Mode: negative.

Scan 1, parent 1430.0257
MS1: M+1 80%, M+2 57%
140.012 3
196.038 3
255.233 35 C16H31O2-
279.233 100 C18H31O2-
280.236 5
452.279 3
714.509 87
715.511 10
Annotation: Ion formula C78H147N2O16P2-; adduct and structure open. Class: Glycerophospholipids. Another ion of the same compound would help confirm this. Confidence 0.97. Elutes at 517 s. CE 28.

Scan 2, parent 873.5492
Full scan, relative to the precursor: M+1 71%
78.959 18 O3P-
85.102 5 C6H13-
152.996 15 C3H6O5P-
223.001 6 C6H8O7P-
241.012 41 C6H10O8P-
255.232 15 C16H31O2-
269.248 16
283.265 43 C18H35O2-
291.235 36
300.979 13
305.250 13 C20H33O2-
349.277 29 C22H37O3-
350.278 16
812.571 7
813.587 18
873.553 100 C46H82O13P- (precursor)
Annotation: Lipid: PI 37:3 (C46H83O13P, [M-H]-). Sum composition; the individual chains are not resolved. Elutes at 518 s. CE 28.

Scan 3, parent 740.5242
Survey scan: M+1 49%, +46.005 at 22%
78.959 6 O3P-
140.012 11 C2H7NO4P-
196.038 5 C5H11NO5P-
255.234 45 C16H31O2-
256.236 3
277.218 9 C18H29O2-
279.233 96 C18H31O2-
280.237 6
281.249 40 C18H33O2-
282.252 3
283.265 5 C18H35O2-
300.946 4
300.986 3
305.250 100 C20H33O2-
305.290 3
306.253 6
452.279 3
740.525 68 C41H75NO8P- (precursor)
Annotation: Fragments are those of a phosphatidylethanolamine. Mass fits PE 36:3, C41H76NO8P, as [M-H]-. Sum composition; the individual chains are not resolved. Elutes at 520 s. CE 28.

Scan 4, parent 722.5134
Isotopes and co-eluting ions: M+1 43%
59.014 4
78.959 8 O3P-
140.012 6 C2H7NO4P-
196.038 6 C5H11NO5P-
205.196 3
239.238 4
259.243 10 C19H31-
303.234 100 C20H31O2-
304.237 5
418.274 6 C21H41NO5P-
436.284 15 C21H43NO6P-
722.514 61 C41H73NO7P- (precursor)
Annotation: Ion formula C41H73NO7P-; adduct and structure open. Class: Glycerophospholipids. Confidence 1.00. Elutes at 520 s. CE 28.

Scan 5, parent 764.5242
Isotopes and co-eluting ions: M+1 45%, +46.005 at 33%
59.014 10 C2H3O2-
78.959 9 O3P-
140.012 11 C2H7NO4P-
170.130 4
196.039 12 C5H11NO5P-
255.234 22 C16H31O2-
256.237 6
257.228 9 C19H29-
275.965 4
281.249 24 C18H33O2-
283.265 67 C18H35O2-
285.260 6 C21H33-
300.948 11
300.989 8
301.218 58 C20H29O2-
303.234 29 C20H31O2-
327.275 6
329.248 16 C22H33O2-
346.824 4
486.749 4
640.639 5
764.524 100 C43H75NO8P- (precursor)
Annotation: PE 38:5, C43H76NO8P, [M-H]-; phosphatidylethanolamine by its class-specific fragments. Elutes at 521 s. CE 28.

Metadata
Species: Mus musculus
Acquired on: Thermo Q Exactive HF hybrid Orbitrap
Study design: Lipidomics of liver from wild-type and Cyp2c44 knockout mice on standard chow, testing whether loss of the epoxygenase changes hepatic lipid and fatty acid levels. Liver homogenates were analysed in positive and negative ionisation modes.
Material: liver
Medium: standard chow diet
Data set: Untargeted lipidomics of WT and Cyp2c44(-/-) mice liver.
